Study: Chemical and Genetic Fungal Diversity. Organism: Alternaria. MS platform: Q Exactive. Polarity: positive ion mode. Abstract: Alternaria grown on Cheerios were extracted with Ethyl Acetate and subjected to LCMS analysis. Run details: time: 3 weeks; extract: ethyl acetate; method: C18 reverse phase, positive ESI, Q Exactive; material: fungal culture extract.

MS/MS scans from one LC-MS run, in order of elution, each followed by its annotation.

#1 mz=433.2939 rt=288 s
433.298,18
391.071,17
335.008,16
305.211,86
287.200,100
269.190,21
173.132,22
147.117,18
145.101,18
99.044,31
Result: Composition C26H41O5+; not identified further.
Peak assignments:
  99.044 C5H7O2+
  145.101 C11H13+
  147.117 C11H15+
  173.132 C13H17+
  269.190 C19H25O+
  287.200 C19H27O2+
  305.211 C19H29O3+
  433.298 C26H41O5+ (precursor)

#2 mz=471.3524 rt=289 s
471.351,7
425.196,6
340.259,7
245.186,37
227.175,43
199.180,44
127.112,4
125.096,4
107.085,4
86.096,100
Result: C24H47N4O5+; most likely C24H46N4O5 as [M+H]+. No structure assigned.
Peak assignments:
  86.096 C5H12N+
  127.112 C8H15O+
  199.180 C11H23N2O+
  227.175 C12H23N2O2+
  245.186 C12H25N2O3+
  340.259 C18H34N3O3+
  471.351 C24H47N4O5+ (precursor)

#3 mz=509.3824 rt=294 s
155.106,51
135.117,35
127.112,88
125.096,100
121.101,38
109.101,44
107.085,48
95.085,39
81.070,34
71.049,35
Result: C30H53O6+; most likely C30H52O6 as [M+H]+. No structure assigned. Likely class: Prenol lipids.
Peak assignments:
  71.049 C4H7O+
  81.070 C6H9+
  95.085 C7H11+
  107.085 C8H11+
  109.101 C8H13+
  125.096 C8H13O+
  127.112 C8H15O+
  135.117 C10H15+
  155.106 C9H15O2+

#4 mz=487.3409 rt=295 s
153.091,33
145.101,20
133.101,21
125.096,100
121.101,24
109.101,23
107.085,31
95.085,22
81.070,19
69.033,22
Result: Composition C30H47O5+; not identified further. Likely class: Prenol lipids.
Peak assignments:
  69.033 C4H5O+
  81.070 C6H9+
  95.085 C7H11+
  107.085 C8H11+
  109.101 C8H13+
  125.096 C8H13O+
  133.101 C10H13+
  145.101 C11H13+
  153.091 C9H13O2+

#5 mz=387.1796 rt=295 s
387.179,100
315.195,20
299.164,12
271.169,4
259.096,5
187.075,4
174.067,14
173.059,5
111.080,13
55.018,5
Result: Composition C22H27O6+; not identified further.
Peak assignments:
  55.018 C3H3O+
  111.080 C7H11O+
  173.059 C11H9O2+
  174.067 C11H10O2+•
  187.075 C12H11O2+
  259.096 C15H15O4+
  271.169 C18H23O2+
  299.164 C19H23O3+ (C3H4O3 lost)
  315.195 C20H27O3+ (C2O3 lost)
  387.179 C22H27O6+ (precursor)

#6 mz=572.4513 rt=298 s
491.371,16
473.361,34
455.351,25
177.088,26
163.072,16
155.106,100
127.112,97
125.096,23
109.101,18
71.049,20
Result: C32H62NO7+; most likely C32H58O7 as [M+NH4]+. No structure assigned. Likely class: Prenol lipids.
Peak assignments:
  71.049 C4H7O+
  109.101 C8H13+
  125.096 C8H13O+
  127.112 C8H15O+
  155.106 C9H15O2+
  455.351 C30H47O3+
  473.361 C30H49O4+ (C2H13NO3 lost)
  491.371 C30H51O5+ (C2H11NO2 lost)

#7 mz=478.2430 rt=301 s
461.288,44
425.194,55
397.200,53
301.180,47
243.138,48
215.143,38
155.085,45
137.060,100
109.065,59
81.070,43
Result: C25H36NO8+; most likely C25H32O8 as [M+NH4]+. No structure assigned.
Peak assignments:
  81.070 C6H9+
  109.065 C7H9O+
  137.060 C8H9O2+
  155.085 C12H11+
  215.143 C15H19O+
  243.138 C16H19O2+
  301.180 C19H25O3+
  397.200 C24H29O5+ (CH7NO3 lost)
  425.194 C25H29O6+ (2 H2O + NH3 lost)

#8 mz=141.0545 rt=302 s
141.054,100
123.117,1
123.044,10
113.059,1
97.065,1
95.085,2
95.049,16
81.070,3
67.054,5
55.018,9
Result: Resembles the [M+H-H2O]+ spectrum of 3,4-dihydroxyphenylglycol (OCC(O)c1ccc(O)c(O)c1, m/z 153.0546); the precursor differs by -C. Ion formula C7H9O3+. The scaffold is a hypothesis.
Peak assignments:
  67.054 C5H7+ (C2H2O3 lost)
  95.049 C6H7O+ (CH2O2 lost)
  97.065 C6H9O+ (CO2 lost)
  113.059 C6H9O2+ (CO lost)
  123.044 C7H7O2+ (H2O lost)
  141.054 C7H9O3+ (precursor)

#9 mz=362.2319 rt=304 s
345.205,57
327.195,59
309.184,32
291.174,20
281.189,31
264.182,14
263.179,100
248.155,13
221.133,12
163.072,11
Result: C21H32NO4+; most likely C21H28O4 as [M+NH4]+. No structure assigned.
Peak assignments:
  248.155 C19H20+•
  263.179 C20H23+ (CH9NO4 lost)
  281.189 C20H25O+ (CH7NO3 lost)
  291.174 C21H23O+ (H9NO3 lost)
  309.184 C21H25O2+ (2 H2O + NH3 lost)
  327.195 C21H27O3+ (H2O + NH3 lost)
  345.205 C21H29O4+ (NH3 lost)

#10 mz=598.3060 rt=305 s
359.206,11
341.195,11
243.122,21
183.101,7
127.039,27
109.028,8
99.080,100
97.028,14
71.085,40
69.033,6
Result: C26H48NO14+; most likely C26H44O14 as [M+NH4]+. No structure assigned. Likely class: Saccharolipids.
Peak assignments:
  69.033 C4H5O+
  71.085 C5H11+
  97.028 C5H5O2+
  99.080 C6H11O+
  109.028 C6H5O2+
  127.039 C6H7O3+
  183.101 C10H15O3+
  243.122 C12H19O5+
  341.195 C18H29O6+
  359.206 C18H31O7+

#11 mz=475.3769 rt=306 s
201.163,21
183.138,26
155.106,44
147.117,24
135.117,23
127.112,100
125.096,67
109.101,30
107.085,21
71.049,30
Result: Composition C30H51O4+; not identified further. Likely class: Prenol lipids.
Peak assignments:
  71.049 C4H7O+
  107.085 C8H11+
  109.101 C8H13+
  125.096 C8H13O+
  127.112 C8H15O+
  135.117 C10H15+
  147.117 C11H15+
  155.106 C9H15O2+
  183.138 C11H19O2+
  201.163 C15H21+

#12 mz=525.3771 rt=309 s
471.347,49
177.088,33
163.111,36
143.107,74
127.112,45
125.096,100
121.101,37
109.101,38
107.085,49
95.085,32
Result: C30H53O7+; most likely C30H52O7 as [M+H]+. No structure assigned. Likely class: Prenol lipids.
Peak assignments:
  95.085 C7H11+
  107.085 C8H11+
  109.101 C8H13+
  125.096 C8H13O+
  127.112 C8H15O+
  143.107 C8H15O2+
  163.111 C11H15O+
  471.347 C30H47O4+ (3 H2O lost)
Structure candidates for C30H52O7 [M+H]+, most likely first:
  Pseudodehydrothyrsiferol, C=C(CCC(O)C1(C)CCC(C(C)(C)O)O1)C1CCC2OC(C3(C)CCC(C(C)(C)O)O3)CCC2(C)O1 (8%)
  CC(CO)C1CCC(C)(C2CCC(C)(C3CCC(C4(C)CCC(C5(C)CCC(C(C)(C)O)O5)O4)O3)O2)O1 (3%)
  other (89%)

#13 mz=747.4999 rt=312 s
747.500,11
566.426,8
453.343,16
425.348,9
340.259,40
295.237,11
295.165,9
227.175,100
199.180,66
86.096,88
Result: C39H67N6O8+; most likely C39H66N6O8 as [M+H]+. No structure assigned. Likely class: Polypeptides.
Peak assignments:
  86.096 C5H12N+
  199.180 C11H23N2O+
  227.175 C12H23N2O2+
  295.165 C15H23N2O4+
  295.237 C17H31N2O2+
  340.259 C18H34N3O3+
  425.348 C23H45N4O3+
  566.426 C30H56N5O5+
  747.500 C39H67N6O8+ (precursor)

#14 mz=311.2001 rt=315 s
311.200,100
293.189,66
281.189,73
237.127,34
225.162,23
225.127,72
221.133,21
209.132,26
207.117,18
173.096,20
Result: Composition C21H27O2+; not identified further.
Peak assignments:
  173.096 C12H13O+
  207.117 C16H15+
  209.132 C16H17+
  221.133 C17H17+ (C4H10O2 lost)
  225.127 C16H17O+ (C5H10O lost)
  237.127 C17H17O+ (C4H10O lost)
  281.189 C20H25O+ (CH2O lost)
  293.189 C21H25O+ (H2O lost)
  311.200 C21H27O2+ (precursor)

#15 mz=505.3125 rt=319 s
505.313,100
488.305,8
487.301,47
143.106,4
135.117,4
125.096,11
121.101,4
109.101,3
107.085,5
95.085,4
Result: C27H46NaO7+; most likely C27H46O7 as [M+Na]+. No structure assigned. Likely class: Steroids and steroid derivatives.
Peak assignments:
  95.085 C7H11+
  107.085 C8H11+
  109.101 C8H13+
  125.096 C8H13O+
  135.117 C10H15+
  143.106 C8H15O2+
  487.301 C27H44NaO6+ (H2O lost)
  505.313 C27H46NaO7+ (precursor)

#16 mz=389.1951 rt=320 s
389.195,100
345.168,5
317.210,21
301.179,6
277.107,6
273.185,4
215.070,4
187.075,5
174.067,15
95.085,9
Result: Composition C22H29O6+; not identified further.
Peak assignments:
  95.085 C7H11+
  174.067 C11H10O2+•
  187.075 C12H11O2+
  215.070 C13H11O3+
  273.185 C18H25O2+
  277.107 C15H17O5+
  301.179 C19H25O3+ (C3H4O3 lost)
  317.210 C20H29O3+ (C2O3 lost)
  345.168 C20H25O5+ (C2H4O lost)
  389.195 C22H29O6+ (precursor)

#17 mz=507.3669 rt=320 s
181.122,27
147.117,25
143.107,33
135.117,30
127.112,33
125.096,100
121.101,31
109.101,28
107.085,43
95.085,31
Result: Composition C30H51O6+; not identified further.
Peak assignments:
  95.085 C7H11+
  107.085 C8H11+
  109.101 C8H13+
  125.096 C8H13O+
  127.112 C8H15O+
  135.117 C10H15+
  143.107 C8H15O2+
  147.117 C11H15+
  181.122 C11H17O2+

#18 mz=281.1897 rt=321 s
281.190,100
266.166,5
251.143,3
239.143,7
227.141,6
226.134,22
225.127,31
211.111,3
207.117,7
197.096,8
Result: Composition C20H25O+; not identified further.
Peak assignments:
  197.096 C14H13O+ (C6H12 lost)
  207.117 C16H15+ (C4H10O lost)
  211.111 C15H15O+ (C5H10 lost)
  225.127 C16H17O+ (C4H8 lost)
  226.134 C16H18O+•
  239.143 C17H19O+ (C3H6 lost)
  251.143 C18H19O+ (C2H6 lost)
  266.166 C19H22O+•
  281.190 C20H25O+ (precursor)

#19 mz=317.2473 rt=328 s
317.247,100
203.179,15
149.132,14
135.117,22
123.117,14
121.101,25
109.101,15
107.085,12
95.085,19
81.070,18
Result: Composition C21H33O2+; not identified further.
Peak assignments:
  81.070 C6H9+
  95.085 C7H11+
  107.085 C8H11+
  109.101 C8H13+
  123.117 C9H15+
  135.117 C10H15+
  149.132 C11H17+
  203.179 C15H23+
  317.247 C21H33O2+ (precursor)

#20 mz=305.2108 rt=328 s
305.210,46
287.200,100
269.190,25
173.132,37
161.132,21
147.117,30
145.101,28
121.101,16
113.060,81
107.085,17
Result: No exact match. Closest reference: 3a,4b,7a-trihydroxy-5b-cholanoic acid, CC(CCC(=O)O)C1CCC2C3C(O)CC4C(O)C(O)CCC4(C)C3CCC12C ([M+H-2H2O]+ 373.2737), shifted by -68.0626 (-C5H8). Ion formula C19H29O3+. Treat the relationship as a lead only.
Peak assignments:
  107.085 C8H11+
  113.060 C6H9O2+
  145.101 C11H13+
  147.117 C11H15+
  161.132 C12H17+
  173.132 C13H17+
  269.190 C19H25O+ (2 H2O lost)
  287.200 C19H27O2+ (H2O lost)
  305.210 C19H29O3+ (precursor)

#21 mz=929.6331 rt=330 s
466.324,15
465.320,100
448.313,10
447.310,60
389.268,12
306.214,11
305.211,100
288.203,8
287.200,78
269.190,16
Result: Composition C54H89O12+; not identified further. Likely class: Steroids and steroid derivatives.
Peak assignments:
  269.190 C19H25O+
  287.200 C19H27O2+
  305.211 C19H29O3+
  389.268 C24H37O4+
  447.310 C27H43O5+
  465.320 C27H45O6+

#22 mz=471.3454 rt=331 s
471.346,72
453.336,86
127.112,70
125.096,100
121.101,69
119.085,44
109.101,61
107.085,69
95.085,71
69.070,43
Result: Composition C30H47O4+; not identified further.
Peak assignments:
  69.070 C5H9+
  95.085 C7H11+
  107.085 C8H11+
  109.101 C8H13+
  119.085 C9H11+
  125.096 C8H13O+
  127.112 C8H15O+
  453.336 C30H45O3+ (H2O lost)
  471.346 C30H47O4+ (precursor)

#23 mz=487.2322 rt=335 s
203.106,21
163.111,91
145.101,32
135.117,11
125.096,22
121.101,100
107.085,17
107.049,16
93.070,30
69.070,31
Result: Tentative composition C27H35O8+.
Peak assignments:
  69.070 C5H9+
  93.070 C7H9+
  107.049 C7H7O+
  107.085 C8H11+
  125.096 C8H13O+
  135.117 C10H15+
  145.101 C11H13+
  163.111 C11H15O+
  203.106 C13H15O2+

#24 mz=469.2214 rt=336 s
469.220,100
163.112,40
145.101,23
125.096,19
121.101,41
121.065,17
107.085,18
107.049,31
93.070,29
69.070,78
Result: Composition C27H33O7+; not identified further.
Peak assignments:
  69.070 C5H9+
  93.070 C7H9+
  107.049 C7H7O+
  107.085 C8H11+
  121.065 C8H9O+
  125.096 C8H13O+
  145.101 C11H13+
  163.112 C11H15O+
  469.220 C27H33O7+ (precursor)

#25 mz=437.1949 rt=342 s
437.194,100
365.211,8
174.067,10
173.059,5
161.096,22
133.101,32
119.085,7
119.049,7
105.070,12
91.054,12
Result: Tentative composition C26H29O6+. Possibly formed in the source.
Peak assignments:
  91.054 C7H7+
  105.070 C8H9+
  119.049 C8H7O+
  119.085 C9H11+
  133.101 C10H13+
  161.096 C11H13O+
  173.059 C11H9O2+
  174.067 C11H10O2+•
  365.211 C24H29O3+ (C2O3 lost)
  437.194 C26H29O6+ (precursor)

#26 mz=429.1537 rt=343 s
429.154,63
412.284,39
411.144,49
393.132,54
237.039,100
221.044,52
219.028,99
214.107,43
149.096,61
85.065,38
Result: Composition C23H25O8+; not identified further.
Peak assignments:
  85.065 C5H9O+
  149.096 C10H13O+
  219.028 C11H7O5+
  221.044 C11H9O5+
  237.039 C11H9O6+
  393.132 C23H21O6+ (2 H2O lost)
  411.144 C23H23O7+ (H2O lost)
  429.154 C23H25O8+ (precursor)

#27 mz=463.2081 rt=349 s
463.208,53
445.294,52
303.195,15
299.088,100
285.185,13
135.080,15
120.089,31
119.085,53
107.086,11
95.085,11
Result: Composition C26H32NaO6+; not identified further. Another ion of the same compound would help confirm this.
Peak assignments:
  95.085 C7H11+
  107.086 C8H11+
  119.085 C9H11+
  135.080 C9H11O+
  285.185 C19H25O2+
  299.088 C15H16NaO5+
  303.195 C19H27O3+
  463.208 C26H32NaO6+ (precursor)

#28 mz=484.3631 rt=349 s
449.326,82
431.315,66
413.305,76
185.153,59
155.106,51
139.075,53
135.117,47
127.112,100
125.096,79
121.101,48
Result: C27H50NO6+; most likely C27H46O6 as [M+NH4]+. No structure assigned.
Peak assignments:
  125.096 C8H13O+
  127.112 C8H15O+
  135.117 C10H15+
  139.075 C8H11O2+
  155.106 C9H15O2+
  185.153 C11H21O2+
  413.305 C27H41O3+ (H9NO3 lost)
  431.315 C27H43O4+ (2 H2O + NH3 lost)
  449.326 C27H45O5+ (H2O + NH3 lost)

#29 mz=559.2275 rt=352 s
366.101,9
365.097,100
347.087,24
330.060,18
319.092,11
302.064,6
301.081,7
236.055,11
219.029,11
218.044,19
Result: Composition C28H35N2O10+; not identified further.
Peak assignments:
  218.044 C11H8NO4+
  219.029 C11H7O5+
  236.055 C11H10NO5+
  301.081 C15H13N2O5+
  302.064 C15H12NO6+
  319.092 C15H15N2O6+
  330.060 C16H12NO7+
  347.087 C16H15N2O7+
  365.097 C16H17N2O8+

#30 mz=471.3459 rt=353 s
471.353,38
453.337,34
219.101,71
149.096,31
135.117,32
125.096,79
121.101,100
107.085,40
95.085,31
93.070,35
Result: Composition C30H47O4+; not identified further.
Peak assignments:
  93.070 C7H9+
  95.085 C7H11+
  107.085 C8H11+
  125.096 C8H13O+
  135.117 C10H15+
  149.096 C10H13O+
  219.101 C13H15O3+
  453.337 C30H45O3+ (H2O lost)
